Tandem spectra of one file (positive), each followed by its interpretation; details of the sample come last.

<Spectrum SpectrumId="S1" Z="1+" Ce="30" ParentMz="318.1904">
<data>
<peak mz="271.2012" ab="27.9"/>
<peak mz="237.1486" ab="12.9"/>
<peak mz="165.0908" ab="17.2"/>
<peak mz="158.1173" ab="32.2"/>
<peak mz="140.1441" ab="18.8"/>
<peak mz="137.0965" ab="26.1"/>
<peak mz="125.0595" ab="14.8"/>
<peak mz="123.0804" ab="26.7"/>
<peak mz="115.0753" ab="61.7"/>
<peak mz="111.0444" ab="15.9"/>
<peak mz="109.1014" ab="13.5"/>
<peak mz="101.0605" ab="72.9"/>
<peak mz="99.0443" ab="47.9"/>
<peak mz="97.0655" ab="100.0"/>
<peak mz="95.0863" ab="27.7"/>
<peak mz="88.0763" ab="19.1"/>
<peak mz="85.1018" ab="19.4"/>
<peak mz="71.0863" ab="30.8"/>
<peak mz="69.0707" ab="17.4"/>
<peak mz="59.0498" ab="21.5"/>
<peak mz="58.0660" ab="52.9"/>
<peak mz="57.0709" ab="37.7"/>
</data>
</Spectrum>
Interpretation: Ion formula C15H28NO6+; adduct and structure open. (p = 0.94). RT 9.9 min.
Peak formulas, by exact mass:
- m/z 57.0709 C4H9+
- m/z 59.0498 C3H7O+
- m/z 69.0707 C5H9+
- m/z 71.0863 C5H11+
- m/z 85.1018 C6H13+
- m/z 95.0863 C7H11+
- m/z 97.0655 C6H9O+
- m/z 99.0443 C5H7O2+
- m/z 101.0605 C5H9O2+
- m/z 109.1014 C8H13+
- m/z 111.0444 C6H7O2+
- m/z 115.0753 C6H11O2+
- m/z 123.0804 C8H11O+
- m/z 125.0595 C7H9O2+
- m/z 137.0965 C9H13O+
- m/z 158.1173 C8H16NO2+
- m/z 165.0908 C10H13O2+
- m/z 237.1486 C14H21O3+

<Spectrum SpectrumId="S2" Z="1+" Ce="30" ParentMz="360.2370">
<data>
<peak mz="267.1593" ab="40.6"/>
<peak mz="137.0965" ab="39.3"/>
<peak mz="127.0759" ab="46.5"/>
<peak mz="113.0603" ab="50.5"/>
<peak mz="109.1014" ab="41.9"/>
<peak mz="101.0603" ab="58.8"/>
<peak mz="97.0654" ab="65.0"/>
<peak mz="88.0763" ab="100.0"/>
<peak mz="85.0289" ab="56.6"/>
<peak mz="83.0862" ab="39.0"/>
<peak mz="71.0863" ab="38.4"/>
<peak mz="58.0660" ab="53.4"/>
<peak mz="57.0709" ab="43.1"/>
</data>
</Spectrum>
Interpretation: Best ion formula, uncertain: C18H34NO6+. (p = 0.79). RT 9.9 min.
Peak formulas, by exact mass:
- m/z 57.0709 C4H9+
- m/z 58.0660 C3H8N+
- m/z 71.0863 C5H11+
- m/z 83.0862 C6H11+
- m/z 85.0289 C4H5O2+
- m/z 88.0763 C4H10NO+
- m/z 97.0654 C6H9O+
- m/z 101.0603 C5H9O2+
- m/z 109.1014 C8H13+
- m/z 113.0603 C6H9O2+
- m/z 127.0759 C7H11O2+
- m/z 137.0965 C9H13O+
- m/z 267.1593 C15H23O4+

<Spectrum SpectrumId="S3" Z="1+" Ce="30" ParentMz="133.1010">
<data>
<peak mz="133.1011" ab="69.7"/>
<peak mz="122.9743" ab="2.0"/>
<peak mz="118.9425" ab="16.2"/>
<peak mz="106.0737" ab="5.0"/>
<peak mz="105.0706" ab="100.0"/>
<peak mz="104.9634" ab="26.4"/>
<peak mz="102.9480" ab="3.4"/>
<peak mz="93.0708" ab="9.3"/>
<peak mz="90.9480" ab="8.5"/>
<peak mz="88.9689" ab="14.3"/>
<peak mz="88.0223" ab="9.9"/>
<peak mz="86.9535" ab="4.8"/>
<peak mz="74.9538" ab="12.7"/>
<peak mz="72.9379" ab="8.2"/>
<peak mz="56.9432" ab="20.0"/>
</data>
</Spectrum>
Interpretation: Ion formula C10H13+; adduct and structure open. (p = 0.99). RT 9.9 min.
Peak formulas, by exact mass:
- m/z 93.0708 C7H9+
- m/z 105.0706 C8H9+
- m/z 133.1011 precursor

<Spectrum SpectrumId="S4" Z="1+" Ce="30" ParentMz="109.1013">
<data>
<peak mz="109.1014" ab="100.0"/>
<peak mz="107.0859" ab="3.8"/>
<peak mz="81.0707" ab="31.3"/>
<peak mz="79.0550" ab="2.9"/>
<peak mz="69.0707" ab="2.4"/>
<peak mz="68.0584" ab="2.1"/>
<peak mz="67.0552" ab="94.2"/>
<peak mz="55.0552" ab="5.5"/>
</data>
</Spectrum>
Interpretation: Ion formula C8H13+; adduct and structure open. (p = 1.00). RT 9.9 min.
Peak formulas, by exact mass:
- m/z 55.0552 C4H7+
- m/z 67.0552 C5H7+
- m/z 81.0707 C6H9+
- m/z 109.1014 precursor

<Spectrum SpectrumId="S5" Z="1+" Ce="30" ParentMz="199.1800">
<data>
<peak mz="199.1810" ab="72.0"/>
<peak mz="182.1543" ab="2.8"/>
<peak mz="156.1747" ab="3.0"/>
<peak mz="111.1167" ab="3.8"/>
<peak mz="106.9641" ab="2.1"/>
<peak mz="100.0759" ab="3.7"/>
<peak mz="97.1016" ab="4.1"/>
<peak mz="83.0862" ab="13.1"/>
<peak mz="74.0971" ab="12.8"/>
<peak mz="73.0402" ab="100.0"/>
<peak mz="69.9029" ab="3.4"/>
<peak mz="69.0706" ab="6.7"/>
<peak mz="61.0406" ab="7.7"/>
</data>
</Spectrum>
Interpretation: C11H23N2O+; most likely C11H22N2O as [M+H]+. No structure assigned. (p = 0.88). RT 9.8 min.
Candidates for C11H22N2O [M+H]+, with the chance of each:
- 0.10 3-cyclohexyl-1,1-diethylurea, CCN(CC)C(=O)NC1CCCCC1
- 0.90 not listed
Peak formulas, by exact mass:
- m/z 69.0706 C5H9+
- m/z 73.0402 C2H5N2O+
- m/z 74.0971 C4H12N+
- m/z 83.0862 C6H11+
- m/z 97.1016 C7H13+
- m/z 199.1810 precursor

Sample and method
Species: Homo sapiens
MS platform: Agilent 6545 QTOF
Sample metadata: strain: MDA-MB-231; material: breast cancer cells; genotype: control (empty vector); extract: 80% methanol; chromatography: Reversed phase; Agilent InfityLab Poroshell 120 SB-C18 (100 x 2.1mm, 2.7um)
Data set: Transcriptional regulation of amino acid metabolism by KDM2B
